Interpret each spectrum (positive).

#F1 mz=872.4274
dominant [over 40%]: 203.1431 [C14H19O+],409.3103 [C28H41O2+],453.3004 [C29H41O4+],471.3106 [C29H43O5+]. intermediate [10 to 40%]: 95.0859 [C7H11+],173.1324 [C13H17+],187.1481 [C14H19+],191.1428 [C13H19O+],201.1638 [C15H21+],205.1588 [C14H21O+],217.1589 [C15H21O+],391.2993 [C28H39O+],393.3159 [C28H41O+],407.2952 [C28H39O2+],411.3260 [C28H43O2+],425.3055 [C28H41O3+],427.3206 [C28H43O3+],435.2883,455.3180 [C32H41NO+•]. minor [up to 10%]: 141.0180 [C6H5O4+],175.1479 [C13H19+],189.1278 [C13H17O+],203.1791 [C15H23+],219.1743 [C15H23O+],419.2928,437.3042 [C29H41O3+],473.3282,499.3053 [C30H43O6+].
Assignment: C42H66NO18+; most likely C42H62O18 as [M+NH4]+. No structure assigned. Observed at 326 s.

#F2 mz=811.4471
dominant [over 40%]: 85.0290 [C4H5O2+],187.1480 [C14H19+],201.1639 [C15H21+],407.3310 [C29H43O+],435.3253 [C30H43O2+],453.3365 [C30H45O3+],471.3470 [C30H47O4+]. intermediate [10 to 40%]: 71.0499 [C4H7O+],111.0445 [C6H7O2+],129.0545 [C6H9O3+],141.0185 [C6H5O4+],173.1325 [C13H17+],175.1484 [C13H19+],177.1642 [C13H21+],189.1638 [C14H21+],199.1487 [C15H19+],203.1796 [C15H23+],205.1594 [C14H21O+],213.1637 [C16H21+],219.1741 [C15H23O+],235.1689 [C15H23O2+],247.1694 [C16H23O2+],261.1839,305.0869 [C12H17O9+],327.2324 [C22H31O2+],389.3193,423.3274 [C29H43O2+],425.3419 [C29H45O2+].
Assignment: C42H67O15+; most likely C42H66O15 as [M+H]+. No structure assigned. Likely class: Prenol lipids. Observed at 332 s.

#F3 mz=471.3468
dominant [over 40%]: 187.1481 [C14H19+],189.1637 [C14H21+],201.1637 [C15H21+],203.1796 [C15H23+],219.1744 [C15H23O+],407.3314 [C29H43O+ loss of CH2O2 + H2O],435.3255 [C30H43O2+ loss of 2 H2O],453.3373 [C30H45O3+ loss of H2O]. intermediate [10 to 40%]: 95.0859 [C7H11+],119.0859 [C9H11+],125.0963 [C8H13O+],133.1011 [C10H13+],159.1165 [C12H15+],161.1324 [C12H17+],173.1327 [C13H17+],175.1481 [C13H19+],177.1644 [C13H21+],191.1793 [C14H23+],199.1483 [C15H19+],203.1439 [C14H19O+],213.1638 [C16H21+],215.1797 [C16H23+],231.1744 [C16H23O+],247.1693 [C16H23O2+],261.1855 [C17H25O2+],327.2317 [C22H31O2+],423.3246,471.3478 [C30H47O4+ (precursor)].
Assignment: Ion formula C30H47O4+; adduct and structure open. Likely class: Prenol lipids. May be an in-source fragment of F2. Observed at 333 s.

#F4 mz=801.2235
dominant [over 40%]: 177.0546 [C10H9O3+],317.0656 [C16H13O7+]. intermediate [10 to 40%]: 323.1124 [C16H19O7+]. minor [up to 10%]: 83.0498 [C5H7O+],111.0444 [C6H7O2+],243.1008,287.0916 [C16H15O5+].
Assignment: Ion formula C38H41O19+; adduct and structure open. Likely class: Flavonoids. Observed at 333 s.

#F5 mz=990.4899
dominant [over 40%]: 411.3258 [C28H43O2+],439.3206 [C29H43O3+],457.3313 [C29H45O4+]. intermediate [10 to 40%]: 97.0288 [C5H5O2+],141.0183 [C6H5O4+],177.1641 [C13H21+],187.1481 [C14H19+],189.1647 [C14H21+],203.1796 [C15H23+],205.1582 [C14H21O+],247.1703 [C16H23O2+],393.3149 [C28H41O+],395.3322 [C28H43O+],421.3092 [C29H41O2+]. minor [up to 10%]: 115.0393 [C5H7O3+],163.1476 [C12H19+],175.1484 [C13H19+],191.1428 [C13H19O+],191.1796 [C14H23+],201.1635 [C15H21+],235.1692 [C15H23O2+],243.1736 [C17H23O+],261.1856 [C17H25O2+],375.3044 [C28H39+],377.3213 [C28H41+],413.3417 [C28H45O2+],423.3240,619.3820.
Assignment: C47H76NO21+; most likely C47H72O21 as [M+NH4]+. No structure assigned. Observed at 335 s.

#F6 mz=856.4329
dominant [over 40%]: 409.3103 [C28H41O2+],455.3155 [C29H43O4+]. intermediate [10 to 40%]: 187.1480 [C14H19+],247.1688 [C16H23O2+],391.2997 [C28H39O+],411.3246,437.3060 [C29H41O3+]. minor [up to 10%]: 66.9308,122.1402,135.0808 [C9H11O+],177.1642 [C13H21+],189.1645 [C14H21+],203.1428 [C14H19O+],203.1790 [C15H23+],211.1678,215.8146,235.1696 [C15H23O2+],269.2238,309.2577 [C23H33+],428.2272 [C21H34NO8+],456.3010,507.7898,778.8222,798.3953,831.2443.
Assignment: C42H66NO17+; most likely C42H62O17 as [M+NH4]+. No structure assigned. Observed at 335 s.

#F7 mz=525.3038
dominant [over 40%]: 525.3042 [C26H46NaO9+ (precursor)]. intermediate [10 to 40%]: 203.0526 [C6H12NaO6+],345.2402 [C20H34NaO3+]. minor [up to 10%]: 72.9145,103.8950,260.7586,275.1975 [C16H28NaO2+],345.2791 [C23H37O2+],459.2929 [C22H44NaO8+ loss of C4H2O].
Assignment: C26H46NaO9+; most likely C26H46O9 as [M+Na]+. No structure assigned. Likely class: Prenol lipids. Observed at 335 s.

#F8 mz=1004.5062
dominant [over 40%]: 439.3209 [C29H43O3+],457.3313 [C29H45O4+]. intermediate [10 to 40%]: 71.0498 [C4H7O+],85.0290 [C4H5O2+],111.0443 [C6H7O2+],129.0547 [C6H9O3+],141.0185 [C6H5O4+],147.0651 [C6H11O4+],187.1479 [C14H19+],203.1796 [C15H23+],393.3151 [C28H41O+],395.3311 [C28H43O+],411.3257 [C28H43O2+],421.3102 [C29H41O2+]. minor [up to 10%]: 83.0497 [C5H7O+],163.1482 [C12H19+],173.1324 [C13H17+],177.1634 [C13H21+],189.1630 [C14H21+],191.1436 [C13H19O+],205.1583 [C14H21O+],247.1694 [C16H23O2+],261.1847 [C17H25O2+],375.3042 [C28H39+],377.3206 [C28H41+],413.3439,423.3242,567.3677 [C35H51O6+].
Assignment: C48H78NO21+; most likely C48H74O21 as [M+NH4]+. No structure assigned. Observed at 336 s.

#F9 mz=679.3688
dominant [over 40%]: 203.1796 [C15H23+],411.3256 [C28H43O2+],439.3206 [C29H43O3+],457.3318 [C29H45O4+]. intermediate [10 to 40%]: 145.1010 [C11H13+],163.1483 [C12H19+],173.1328 [C13H17+],175.1484 [C13H19+],177.1638 [C13H21+],187.1483 [C14H19+],189.1274 [C13H17O+],189.1636 [C14H21+],191.1432 [C13H19O+],201.1640 [C15H21+],235.1331 [C14H19O3+],377.3197 [C28H41+],393.3157 [C28H41O+],395.3319 [C28H43O+],421.3101 [C29H41O2+]. minor [up to 10%]: 95.0861 [C7H11+],141.0181 [C6H5O4+],199.1479 [C15H19+],203.1417,219.1376 [C14H19O2+],247.1691 [C16H23O2+],249.1849 [C16H25O2+],375.3051 [C28H39+],413.3398.
Assignment: C36H55O12+; most likely C36H54O12 as [M+H]+. No structure assigned. Observed at 336 s.

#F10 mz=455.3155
dominant [over 40%]: 187.1482 [C14H19+],201.1638 [C15H21+],203.1430 [C14H19O+],391.2989 [C28H39O+ loss of CH2O2 + H2O],409.3104 [C28H41O2+ loss of CH2O2],437.3050 [C29H41O3+ loss of H2O],455.3157 [C29H43O4+ (precursor)]. intermediate [10 to 40%]: 95.0860 [C7H11+],119.0859 [C9H11+],133.1013 [C10H13+],145.1014 [C11H13+],161.0964 [C11H13O+],161.1327 [C12H17+],163.1480 [C12H19+],173.1332 [C13H17+],175.1480 [C13H19+],185.1328 [C14H17+],189.1272 [C13H17O+],189.1638 [C14H21+],191.1433 [C13H19O+],203.1791 [C15H23+],207.1384 [C13H19O2+],217.1585 [C15H21O+],219.1745 [C15H23O+],233.1542 [C15H21O2+],247.1693 [C16H23O2+],411.3271 [C28H43O2+ loss of CO2],419.2939 [C29H39O2+ loss of 2 H2O].
Assignment: Ion formula C29H43O4+; adduct and structure open. May be an in-source fragment. Possibly an in-source product of F6. Observed at 339 s.

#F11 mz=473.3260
dominant [over 40%]: 187.1483 [C14H19+],201.1635 [C15H21+],203.1431 [C14H19O+],409.3104 [C28H41O2+ loss of CH2O2 + H2O],427.3203 [C28H43O3+ loss of CH2O2]. intermediate [10 to 40%]: 95.0860 [C7H11+],119.0861 [C9H11+],121.0650 [C8H9O+],147.1169 [C11H15+],159.1171 [C12H15+],161.0964 [C11H13O+],161.1330 [C12H17+],163.1479 [C12H19+],173.1325 [C13H17+],175.1478 [C13H19+],177.1640 [C13H21+],189.1270 [C13H17O+],189.1635 [C14H21+],191.1427 [C13H19O+],205.1591 [C14H21O+],217.1587 [C15H21O+],219.1739 [C15H23O+],391.3001 [C28H39O+ loss of CH6O4],393.3148 [C28H41O+ loss of CH4O4],419.2952 [C29H39O2+ loss of 3 H2O],437.3048 [C29H41O3+ loss of 2 H2O],455.3150 [C29H43O4+ loss of H2O],473.3273 [C29H45O5+ (precursor)].
Assignment: C29H45O5+; most likely C29H44O5 as [M+H]+. No structure assigned. Likely class: Prenol lipids. Observed at 339 s.

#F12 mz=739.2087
dominant [over 40%]: 177.0547 [C10H9O3+]. intermediate [10 to 40%]: 167.0339 [C8H7O4+],183.0652 [C9H11O4+],245.0810 [C14H13O4+],291.0862 [C15H15O6+]. minor [up to 10%]: 145.0285 [C9H5O2+],225.0760 [C11H13O5+],309.0969 [C15H17O7+].
Assignment: C33H39O19+ fits the precursor and fragments; [M+H]+ of C33H38O19. Structure not assigned. Observed at 340 s.

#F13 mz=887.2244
dominant [over 40%]: 177.0547 [C10H9O3+],317.0656 [C16H13O7+]. intermediate [10 to 40%]: 323.1128 [C16H19O7+]. minor [up to 10%]: 83.0497 [C5H7O+],85.0290 [C4H5O2+],111.0445 [C6H7O2+],127.0390 [C6H7O3+],287.0913 [C16H15O5+].
Assignment: Ion formula C41H43O22+; adduct and structure open. Likely class: Flavonoids. Observed at 342 s.

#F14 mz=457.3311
dominant [over 40%]: 187.1482 [C14H19+],189.1638 [C14H21+],203.1795 [C15H23+],411.3257 [C28H43O2+ loss of CH2O2],457.3314 [C29H45O4+ (precursor)]. intermediate [10 to 40%]: 95.0860 [C7H11+],109.1015 [C8H13+],119.0857 [C9H11+],121.1014 [C9H13+],133.1014 [C10H13+],147.1168 [C11H15+],149.1325 [C11H17+],161.1325 [C12H17+],163.1481 [C12H19+],175.1481 [C13H19+],177.1637 [C13H21+],189.1277 [C13H17O+],191.1429 [C13H19O+],191.1796 [C14H23+],201.1637 [C15H21+],205.1587 [C14H21O+],207.1380,235.1690,247.1692,375.3049 [C28H39+ loss of CH6O4],393.3150 [C28H41O+ loss of CH2O2 + H2O],421.3103 [C29H41O2+ loss of 2 H2O],439.3208.
Assignment: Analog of Maslinic acid (CC1(C)CCC2(C(=O)O)CCC3(C)C(=CCC4C5(C)CC(O)C(O)C(C)(C)C5CCC43C)C2C1); mass difference -16.0313, -CH4. 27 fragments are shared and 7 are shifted. Likely C29H44O4, observed as [M+H]+. The link is tentative. Observed at 343 s.

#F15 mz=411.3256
dominant [over 40%]: 203.1794 [C15H23+],411.3258 [C28H43O2+ (precursor)]. intermediate [10 to 40%]: 95.0860 [C7H11+],107.0859 [C8H11+],109.1014 [C8H13+],121.1015 [C9H13+],123.1171 [C9H15+],135.1174 [C10H15+],137.0597 [C8H9O2+],149.1326 [C11H17+],161.1326 [C12H17+],163.1480 [C12H19+],175.1485 [C13H19+],177.0911 [C11H13O2+],177.1637 [C13H21+],187.1481 [C14H19+],189.1638 [C14H21+],191.1794 [C14H23+],201.1638 [C15H21+],205.1223 [C13H17O2+],207.1379 [C13H19O2+],393.3141. minor [up to 10%]: 81.0707 [C6H9+],85.0291 [C4H5O2+],147.1162 [C11H15+],179.1423 [C12H19O+],215.1790 [C16H23+],229.1950 [C17H25+].
Assignment: Ion formula C28H43O2+; adduct and structure open. Co-elutes with F10, which gives this ion as a fragment: possibly formed in the source. Observed at 343 s.

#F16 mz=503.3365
dominant [over 40%]: 203.1795 [C15H23+],457.3314 [C29H45O4+ loss of CH2O2]. intermediate [10 to 40%]: 163.1479 [C12H19+],173.1328 [C13H17+],393.3142,411.3262 [C28H43O2+ loss of C2H4O4],439.3210 [C29H43O3+ loss of CH2O2 + H2O]. minor [up to 10%]: 145.1010 [C11H13+],149.1323 [C11H17+],175.1482 [C13H19+],177.1639 [C13H21+],187.1481 [C14H19+],189.1274 [C13H17O+],189.1643 [C14H21+],191.1430 [C13H19O+],191.1790 [C14H23+],199.1479 [C15H19+],201.1644 [C15H21+],207.1377 [C13H19O2+],243.1750 [C17H23O+],249.1835,377.3203 [C28H41+],395.3317 [C28H43O+],421.3109 [C29H41O2+ loss of CH6O4].
Assignment: Ion formula C30H47O6+; adduct and structure open. Observed at 343 s.

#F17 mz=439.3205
dominant [over 40%]: 177.1638 [C13H21+],187.1483 [C14H19+],189.1637 [C14H21+],203.1795 [C15H23+],393.3149 [C28H41O+ loss of CH2O2],439.3210 [C29H43O3+ (precursor)]. intermediate [10 to 40%]: 95.0860 [C7H11+],107.0858 [C8H11+],109.1015 [C8H13+],147.1169 [C11H15+],149.1328 [C11H17+],161.0963 [C11H13O+],161.1325 [C12H17+],163.1481 [C12H19+],175.1481 [C13H19+],185.1325 [C14H17+],189.1274 [C13H17O+],191.1427 [C13H19O+],191.1792 [C14H23+],201.1636 [C15H21+],203.1434 [C14H19O+],205.1587 [C14H21O+],217.1588 [C15H21O+],219.1741 [C15H23O+],375.3038 [C28H39+ loss of CH2O2 + H2O],395.3314 [C28H43O+ loss of CO2],411.3269 [C28H43O2+ loss of CO],421.3102 [C29H41O2+ loss of H2O].
Assignment: Ion formula C29H43O3+; adduct and structure open. May be an in-source fragment of F14. Observed at 343 s.

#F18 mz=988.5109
dominant [over 40%]: 85.0290 [C4H5O2+],129.0548 [C6H9O3+],413.3045 [C27H41O3+],423.3256 [C29H43O2+],441.3366 [C29H45O3+],451.3205 [C30H43O3+],469.3316 [C30H45O4+]. intermediate [10 to 40%]: 71.0499 [C4H7O+],83.0497 [C5H7O+],111.0444 [C6H7O2+],141.0183 [C6H5O4+],147.0652 [C6H11O4+],177.1638 [C13H21+],187.1481 [C14H19+],189.1638 [C14H21+],203.1429 [C14H19O+],203.1795 [C15H23+],405.3155 [C29H41O+],433.3098 [C30H41O2+]. minor [up to 10%]: 157.0494 [C7H9O4+],159.0289 [C6H7O5+],163.1480 [C12H19+],173.1325 [C13H17+],175.1480 [C13H19+],235.1690 [C15H23O2+],247.1692 [C16H23O2+],305.0868 [C12H17O9+],487.3474.
Assignment: C48H78NO20+; most likely C48H74O20 as [M+NH4]+. No structure assigned. Likely class: Prenol lipids. Observed at 344 s.

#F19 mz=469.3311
dominant [over 40%]: 189.1638 [C14H21+],203.1795 [C15H23+],423.3258 [C29H43O2+ loss of CH2O2]. intermediate [10 to 40%]: 95.0860 [C7H11+],111.0807 [C7H11O+],119.0856 [C9H11+],121.1015 [C9H13+],133.1015 [C10H13+],135.1169 [C10H15+],149.1327 [C11H17+],159.1169 [C12H15+],163.1481 [C12H19+],175.1480 [C13H19+],177.1639 [C13H21+],187.1482 [C14H19+],191.1429 [C13H19O+],191.1797 [C14H23+],199.1483 [C15H19+],201.1638 [C15H21+],203.1436 [C14H19O+],215.1432 [C15H19O+],217.1587 [C15H21O+],235.1687 [C15H23O2+],247.1698 [C16H23O2+],299.2373 [C21H31O+],405.3150 [C29H41O+ loss of CH2O2 + H2O],451.3195,469.3315 [C30H45O4+ (precursor)].
Assignment: Ion formula C30H45O4+; adduct and structure open. Likely class: Prenol lipids. May be an in-source fragment of F18. Observed at 344 s.

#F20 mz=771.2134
dominant [over 40%]: 301.0706 [C16H13O6+]. intermediate [10 to 40%]: 97.0292 [C5H5O2+],167.0345 [C8H7O4+],177.0547 [C10H9O3+],245.0800. minor [up to 10%]: 291.0860 [C15H15O6+],339.2017,339.2353,745.6169.
Assignment: Ion formula C37H39O18+; adduct and structure open. Likely class: Flavonoids. Observed at 347 s.

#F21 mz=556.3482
dominant [over 40%]: 106.0502 [C3H8NO3+]. intermediate [10 to 40%]: 60.0452 [C2H6NO+],81.0705 [C6H9+],95.0860 [C7H11+],107.0859 [C8H11+],109.1015 [C8H13+],119.0857 [C9H11+],121.1012 [C9H13+]. minor [up to 10%]: 85.0290 [C4H5O2+],93.0705 [C7H9+],105.0702 [C8H9+],123.1172 [C9H15+],135.1172 [C10H15+],147.1169 [C11H15+],149.1326 [C11H17+],159.1165 [C12H15+],161.1327 [C12H17+],163.1481 [C12H19+],175.1478 [C13H19+],203.1792 [C15H23+],215.1800 [C16H23+],271.2418 [C20H31+].
Assignment: Ion formula C29H50NO9+; adduct and structure open. Observed at 349 s.

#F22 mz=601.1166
dominant [over 40%]: 353.0637 [C17H14NaO7+],601.1164 [C26H26NaO15+ (precursor)]. intermediate [10 to 40%]: 352.0542,515.1176 [C23H24NaO12+ loss of C3H2O3],557.1290. minor [up to 10%]: 64.8893,98.8539,227.0525 [C8H12NaO6+],271.0428 [C9H12NaO8+],305.2543.
Assignment: C26H26NaO15+; most likely C26H26O15 as [M+Na]+. No structure assigned. Likely class: Flavonoids. Observed at 353 s.
Candidates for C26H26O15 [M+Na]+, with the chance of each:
  COc1cc(O)c2c(=O)c(OC3OC(COC(=O)CC(=O)O)C(O)C(O)C3O)c(-c3ccc(O)c(OC)c3)oc2c1 (in silico): 0.11
  something else: 0.89

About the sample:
Sample origin: Celosia argentea
Acquired on: Orbitrap Fusion
Preparation in this study: Methanolic extracts of plant tissue analysed on an Orbitrap Fusion mass spectrometer.
Material: flower
Method: Orbitrap Fusion
Extract: methanol
Project: Moroidin producing plant extracts
